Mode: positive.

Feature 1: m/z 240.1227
MAIN PEAKS, 25-100%	152.071 [C8H10NO2+ (loss of C4H8O2)] 240.123 [precursor]
OTHER PEAKS, 0-25%	70.065 80.050 [C5H6N+] 91.054 [C7H7+] 93.069 [C7H9+] 95.085 [C7H11+] 96.080 106.065 [C7H8N+] 107.070 108.081 [C7H10N+] 110.060 [C6H8NO+] 120.044 [C7H6NO+] 121.101 123.080 [C8H11O+] 131.085 [C10H11+] 134.060 [C8H8NO+] 138.055 [C7H8NO2+] 148.112 [C10H14N+ (loss of C2H4O4)] 150.055 [C8H8NO2+ (loss of C4H10O2)] 176.106 [C11H14NO+ (loss of CH2O2 + H2O)] 194.117 [C11H16NO2+ (loss of CH2O2)] 198.076 [C9H12NO4+ (loss of C3H6)]
ID: C12H18NO4+; most likely C12H17NO4 as [M+H]+. No structure assigned. Confidence 0.96. tR 3.8 min.
Possible structures for C12H17NO4 [M+H]+ (probability): CC1=C(C(=O)O)C(C(C)C)C(C(=O)O)=C(C)N1 (0.16); CCCC1C(C(=O)O)=C(C)NC(C)=C1C(=O)O (0.10); something else (0.74)

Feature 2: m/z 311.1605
MAIN PEAKS, 25-100%	194.118 [C11H16NO2+] 311.160 [precursor]
OTHER PEAKS, 0-25%	81.071 [C6H9+] 86.096 [C5H12N+] 106.066 [C7H8N+] 120.081 [C8H10N+] 134.060 [C8H8NO+] 152.071 [C8H10NO2+] 166.050 [C8H8NO3+] 176.108 [C11H14NO+] 265.156 [C14H21N2O3+ (loss of CH2O2)]
ID: C15H23N2O5+; most likely C15H22N2O5 as [M+H]+. No structure assigned. Likely class: Carboxylic acids and derivatives. Confidence 0.92. tR 5.9 min.

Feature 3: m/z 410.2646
MAIN PEAKS, 25-100%	82.065 [C5H8N+] 110.071 [C5H8N3+] 156.077 [C6H10N3O2+] 275.140 410.265 [precursor]
OTHER PEAKS, 0-25%	72.080 [C4H10N+] 86.097 [C5H12N+] 95.061 [C5H7N2+] 97.102 [C7H13+] 120.081 [C8H10N+] 125.096 [C8H13O+] 228.102 364.260 [C20H34N3O3+ (loss of CH2O2)]
ID: C21H36N3O5+; most likely C21H35N3O5 as [M+H]+. No structure assigned. Likely class: Carboxylic acids and derivatives. Confidence 0.94. tR 6.8 min.
Possible structures for C21H35N3O5 [M+H]+ (probability): O=C(O)CCCCCCCCCCCCCC(=O)NC(Cc1cnc[nH]1)C(=O)O (in silico) (0.18); something else (0.82)

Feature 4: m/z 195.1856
MAIN PEAKS, 25-100%	152.130 195.185 [precursor]
OTHER PEAKS, 0-25%	86.096 [C5H12N+] 109.076 [C6H9N2+ (loss of C6H14)] 123.092 [C7H11N2+ (loss of C5H12)] 165.139 [C10H17N2+ (loss of C2H6)]
ID: Composition C12H23N2+; not identified further. Likely class: Azoles. Confidence 1.00. tR 6.3 min.

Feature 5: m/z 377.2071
MAIN PEAKS, 25-100%	82.065 [C5H8N+] 86.096 [C5H12N+] 120.081 [C8H10N+] 172.112 [C12H14N+] 195.150 [C11H19N2O+] 241.155 [C12H21N2O3+] 377.207 [precursor]
OTHER PEAKS, 0-25%	72.081 [C4H10N+] 129.103 [C6H13N2O+] 155.085 213.159 [C11H21N2O2+] 218.118 [C13H16NO2+]
ID: C20H29N2O5+; most likely C20H28N2O5 as [M+H]+. No structure assigned. Likely class: Carboxylic acids and derivatives. Confidence 0.97. tR 6.3 min.

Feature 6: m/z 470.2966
MAIN PEAKS, 25-100%	86.096 [C5H12N+] 242.150 [C11H20N3O3+] 355.234 [C17H31N4O4+]
OTHER PEAKS, 0-25%	70.065 [C4H8N+] 84.044 [C4H6NO+] 101.071 [C4H9N2O+] 116.071 [C5H10NO2+] 131.118 [C6H15N2O+] 143.118 157.134 [C8H17N2O+] 166.086 185.128 [C9H17N2O2+] 197.129 [C10H17N2O2+] 208.097 [C11H14NO3+] 214.155 [C10H20N3O2+] 229.155 [C11H21N2O3+] 470.298 [precursor]
ID: C22H40N5O6+; most likely C22H39N5O6 as [M+H]+. No structure assigned. Confidence 0.99. tR 6.0 min.

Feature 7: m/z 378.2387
MAIN PEAKS, 25-100%	72.081 [C4H10N+] 86.096 [C5H12N+] 185.165 [C10H21N2O+] 213.160 [C11H21N2O2+]
OTHER PEAKS, 0-25%	82.065 [C5H8N+] 120.081 [C8H10N+] 166.086 [C9H12NO2+] 172.112 [C12H14N+] 218.118 [C13H16NO2+] 265.155 [C14H21N2O3+] 378.239 [precursor]
ID: C20H32N3O4+; most likely C20H31N3O4 as [M+H]+. No structure assigned. Likely class: Polypeptides. Confidence 0.99. tR 6.1 min.
Possible structures for C20H31N3O4 [M+H]+ (probability): Ile-Val-Phe, CCC(C)C(N)C(=O)NC(C(=O)NC(Cc1ccccc1)C(=O)O)C(C)C (0.44); Leu-Val-Phe, CC(C)CC(N)C(=O)NC(C(=O)NC(Cc1ccccc1)C(=O)O)C(C)C (0.04); Val-Ile-Phe, CCC(C)C(NC(=O)C(N)C(C)C)C(=O)NC(Cc1ccccc1)C(=O)O (0.03); something else (0.49)

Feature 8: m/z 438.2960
MAIN PEAKS, 25-100%	110.071 [C5H8N3+] 156.077 [C6H10N3O2+] 438.295 [precursor]
OTHER PEAKS, 0-25%	70.065 [C4H8N+] 83.085 [C6H11+] 86.096 [C5H12N+] 95.061 [C5H7N2+] 97.101 [C7H13+] 112.087 [C5H10N3+] 125.096 [C8H13O+] 142.159 [C9H20N+] 168.076 [C7H10N3O2+] 200.066 [C7H10N3O4+] 245.088 259.200 392.291 [C22H38N3O3+ (loss of CH2O2)] 419.743 428.751
ID: C23H40N3O5+; most likely C23H39N3O5 as [M+H]+. No structure assigned. Likely class: Carboxylic acids and derivatives. Confidence 0.93. tR 7.7 min.
Possible structures for C23H39N3O5 [M+H]+ (probability): O=C(O)CCCCCCCCCCCCCCCC(=O)NC(Cc1cnc[nH]1)C(=O)O (in silico) (0.12); CCCCCCCCOC(=O)CCCCCCCC(=O)NC(Cc1cnc[nH]1)C(=O)O (in silico) (0.04); something else (0.84)

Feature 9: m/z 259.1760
MAIN PEAKS, 25-100%	98.060 [C5H8NO+] 128.082 [C5H10N3O+] 154.122 [C9H16NO+] 200.128 [C10H18NO3+ (loss of CH5N3)] 259.176 [precursor]
OTHER PEAKS, 0-25%	70.065 [C4H8N+] 86.060 [C4H8NO+] 112.075 [C6H10NO+]
ID: C11H23N4O3+; most likely C11H22N4O3 as [M+H]+. No structure assigned. Likely class: Carboxylic acids and derivatives. Confidence 0.97. tR 2.5 min.
Possible structures for C11H22N4O3 [M+H]+ (probability): CC(C)CC(NC(=O)CCCN=C(N)N)C(=O)O (in silico) (0.20); something else (0.80)

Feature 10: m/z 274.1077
MAIN PEAKS, 25-100%	228.102 [C14H14NO2+ (loss of CH2O2)]
OTHER PEAKS, 0-25%	130.065 [C9H8N+] 144.081 156.175 158.060 [C10H8NO+] 167.073 172.076 182.097 [C13H12N+ (loss of C2H4O4)] 200.107 210.091 [C14H12NO+ (loss of CH2O2 + H2O)] 274.108 [precursor]
ID: C15H16NO4+; most likely C15H15NO4 as [M+H]+. No structure assigned. Confidence 0.97. tR 8.2 min.

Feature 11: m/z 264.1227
MAIN PEAKS, 25-100%	82.065 [C5H8N+] 120.081 [C8H10N+] 128.070 [C6H10NO2+] 264.123 [precursor]
OTHER PEAKS, 0-25%	70.065 [C4H8N+] 91.054 103.054 116.070 [C5H10NO2+] 172.112 [C12H14N+ (loss of C2H4O4)] 218.118 [C13H16NO2+ (loss of CH2O2)]
ID: C14H18NO4+; most likely C14H17NO4 as [M+H]+. No structure assigned. Likely class: Carboxylic acids and derivatives. Confidence 0.99. tR 3.9 min.
Possible structures for C14H17NO4 [M+H]+ (probability): O=C(O)C(CN1CCCC1C(=O)O)c1ccccc1 (in silico) (0.09); O=C(O)C1CCCN1C(Cc1ccccc1)C(=O)O (0.04); something else (0.87)

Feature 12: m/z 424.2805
MAIN PEAKS, 25-100%	110.071 [C5H8N3+] 156.077 [C6H10N3O2+] 424.280 [precursor]
OTHER PEAKS, 0-25%	79.054 81.070 83.060 [C4H7N2+] 93.045 95.060 [C5H7N2+] 97.101 [C7H13+] 107.086 [C8H11+] 111.074 112.087 [C5H10N3+] 125.096 [C8H13O+] 157.080 171.102 378.275 [C21H36N3O3+ (loss of CH2O2)]
ID: C22H38N3O5+; most likely C22H37N3O5 as [M+H]+. No structure assigned. Likely class: Carboxylic acids and derivatives. Confidence 0.98. tR 7.4 min.
Possible structures for C22H37N3O5 [M+H]+ (probability): O=C(O)CCCCCCCCCCCCCCC(=O)NC(Cc1cnc[nH]1)C(=O)O (in silico) (0.13); CCCCCCCC(=O)OCCCCCCCC(=O)NC(Cc1cnc[nH]1)C(=O)O (in silico) (0.03); something else (0.84)

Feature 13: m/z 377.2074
MAIN PEAKS, 25-100%	82.065 [C5H8N+] 172.112 [C12H14N+] 218.118 [C13H16NO2+] 377.207 [precursor]
OTHER PEAKS, 0-25%	70.065 86.096 [C5H12N+] 120.081 [C8H10N+] 129.070 [C10H9+] 155.085 241.155 [C12H21N2O3+]
ID: C20H29N2O5+; most likely C20H28N2O5 as [M+H]+. No structure assigned. Likely class: Carboxylic acids and derivatives. Confidence 0.95. tR 6.6 min.

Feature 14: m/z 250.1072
MAIN PEAKS, 25-100%	107.049 [C7H7O+] 135.044 [C8H7O2+] 250.107 [precursor]
OTHER PEAKS, 0-25%	86.096 [C5H12N+]
ID: Composition C13H16NO4+; not identified further. Confidence 0.92. tR 6.5 min.

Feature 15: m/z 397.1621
MAIN PEAKS, 25-100%	136.062 [C5H6N5+] 268.104 [C10H14N5O4+]
OTHER PEAKS, 0-25%	72.081 110.071 [C5H8N3+] 148.062 [C6H6N5+] 182.049
ID: C19H21N6O4+; most likely C19H20N6O4 as [M+H]+. No structure assigned. Likely class: Purine nucleosides. Confidence 0.98. tR 6.3 min.
Possible structures for C19H20N6O4 [M+H]+ (probability): OCC1OC(n2cnc3c(NCc4c[nH]c5ccccc45)ncnc32)C(O)C1O (in silico) (0.21); something else (0.79)

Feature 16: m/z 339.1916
MAIN PEAKS, 25-100%	194.117 [C11H16NO2+] 339.190 [precursor]
OTHER PEAKS, 0-25%	72.081 [C4H10N+] 86.096 [C5H12N+] 106.065 [C7H8N+] 123.081 [C8H11O+] 134.059 [C8H8NO+] 148.112 [C10H14N+] 152.071 [C8H10NO2+] 222.112 [C12H16NO3+] 293.185 [C16H25N2O3+ (loss of CH2O2)]
ID: C17H27N2O5+; most likely C17H26N2O5 as [M+H]+. No structure assigned. Likely class: Carboxylic acids and derivatives. Confidence 0.83. tR 7.4 min.

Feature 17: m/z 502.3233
MAIN PEAKS, 25-100%	86.096 [C5H12N+]
OTHER PEAKS, 0-25%	72.082 [C4H10N+] 120.080 [C8H10N+] 173.129 [C8H17N2O2+] 189.123 [C8H17N2O3+] 296.196 [C15H26N3O3+] 314.207 [C15H28N3O4+] 502.321 [precursor]
ID: C23H44N5O7+; most likely C23H43N5O7 as [M+H]+. No structure assigned. Likely class: Polypeptides. Confidence 0.98. tR 6.6 min.

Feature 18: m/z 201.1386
MAIN PEAKS, 25-100%	158.084 [C10H10N2+•] 201.139 [precursor]
OTHER PEAKS, 0-25%	72.081 91.054 [C7H7+] 118.065 [C8H8N+ (loss of C5H9N)] 145.076 [C9H9N2+ (loss of C4H8)] 171.092
ID: C13H17N2+; most likely C13H16N2 as [M+H]+. No structure assigned. Likely class: Azoles. Confidence 1.00. tR 6.1 min.
Possible structures for C13H16N2 [M+H]+ (probability): 2-butyl-5-phenyl-1H-imidazole, CCCCc1ncc(-c2ccccc2)[nH]1 (0.42); 2-(2-methylpropyl)-5-phenyl-1H-imidazole, CC(C)Cc1ncc(-c2ccccc2)[nH]1 (0.04); 2-butan-2-yl-5-phenyl-1H-imidazole, CCC(C)c1ncc(-c2ccccc2)[nH]1 (0.03); something else (0.51)

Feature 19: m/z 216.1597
MAIN PEAKS, 25-100%	86.096 [C5H12N+] 132.102 [C6H14NO2+ (loss of C5H8O)]
OTHER PEAKS, 0-25%	170.154 [C10H20NO+ (loss of CH2O2)] 216.160 [precursor]
ID: C11H22NO3+; most likely C11H21NO3 as [M+H]+. No structure assigned. Likely class: Carboxylic acids and derivatives. Confidence 1.00. tR 7.2 min.
Possible structures for C11H21NO3 [M+H]+ (probability): 4-methyl-2-(3-methylbutanoylamino)pentanoic acid, CC(C)CC(=O)NC(CC(C)C)C(=O)O (in silico) (0.05); 4-methyl-2-(2-methylbutanoylamino)pentanoic acid, CCC(C)C(=O)NC(CC(C)C)C(=O)O (0.05); something else (0.90)

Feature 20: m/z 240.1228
MAIN PEAKS, 25-100%	152.070 [C8H10NO2+ (loss of C4H8O2)] 240.123 [precursor]
OTHER PEAKS, 0-25%	80.049 [C5H6N+] 86.097 [C5H12N+] 93.069 [C7H9+] 106.065 [C7H8N+] 120.044 [C7H6NO+] 124.075 [C7H10NO+] 134.060 [C8H8NO+] 176.107 [C11H14NO+ (loss of CH2O2 + H2O)] 194.117 [C11H16NO2+ (loss of CH2O2)]
ID: C12H18NO4+; most likely C12H17NO4 as [M+H]+. No structure assigned. Confidence 0.95. tR 2.8 min.
Possible structures for C12H17NO4 [M+H]+ (probability): CC1=C(C(=O)O)C(C(C)C)C(C(=O)O)=C(C)N1 (0.16); CCCC1C(C(=O)O)=C(C)NC(C)=C1C(=O)O (0.10); something else (0.74)

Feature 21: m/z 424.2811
MAIN PEAKS, 25-100%	95.061 [C5H7N2+] 110.071 [C5H8N3+] 156.077 [C6H10N3O2+] 424.280 [precursor]
OTHER PEAKS, 0-25%	70.065 83.060 [C4H7N2+] 86.096 [C5H12N+] 97.101 [C7H13+] 112.087 [C5H10N3+] 120.081 [C8H10N+] 124.087 125.096 [C8H13O+] 168.077 [C7H10N3O2+] 422.264
ID: C22H38N3O5+; most likely C22H37N3O5 as [M+H]+. No structure assigned. Likely class: Carboxylic acids and derivatives. Confidence 0.94. tR 6.8 min.
Possible structures for C22H37N3O5 [M+H]+ (probability): O=C(O)CCCCCCCCCCCCCCC(=O)NC(Cc1cnc[nH]1)C(=O)O (in silico) (0.13); CCCCCCCC(=O)OCCCCCCCC(=O)NC(Cc1cnc[nH]1)C(=O)O (in silico) (0.03); something else (0.84)

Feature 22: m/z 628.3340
MAIN PEAKS, 25-100%	120.081 [C8H10N+] 221.128 [C12H17N2O2+] 249.123 [C13H17N2O3+] 628.332 [precursor]
OTHER PEAKS, 0-25%	74.060 [C3H8NO+] 101.071 [C4H9N2O+] 132.102 176.107 [C11H14NO+] 187.144 233.150 [C10H21N2O4+] 380.218 [C19H30N3O5+] 396.192 [C22H26N3O4+] 497.238 [C26H33N4O6+]
ID: C32H46N5O8+; most likely C32H45N5O8 as [M+H]+. No structure assigned. Likely class: Carboxylic acids and derivatives. Confidence 0.99. tR 7.8 min.
Possible structures for C32H45N5O8 [M+H]+ (probability): CC(C)CC(NC(=O)C(NC(=O)C(Cc1ccccc1)NC(=O)C(Cc1ccccc1)NC(=O)C(N)C(C)O)C(C)O)C(=O)O (in silico) (0.09); CCC(C)C(NC(=O)C(NC(=O)C(Cc1ccccc1)NC(=O)C(Cc1ccccc1)NC(=O)C(N)C(C)O)C(C)O)C(=O)O (in silico) (0.08); something else (0.83)

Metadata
Source: Pseudoalteromonas
Instrument: impact II
Sample: strain: Of5-H5; medium: agar; extract: Wet
Title: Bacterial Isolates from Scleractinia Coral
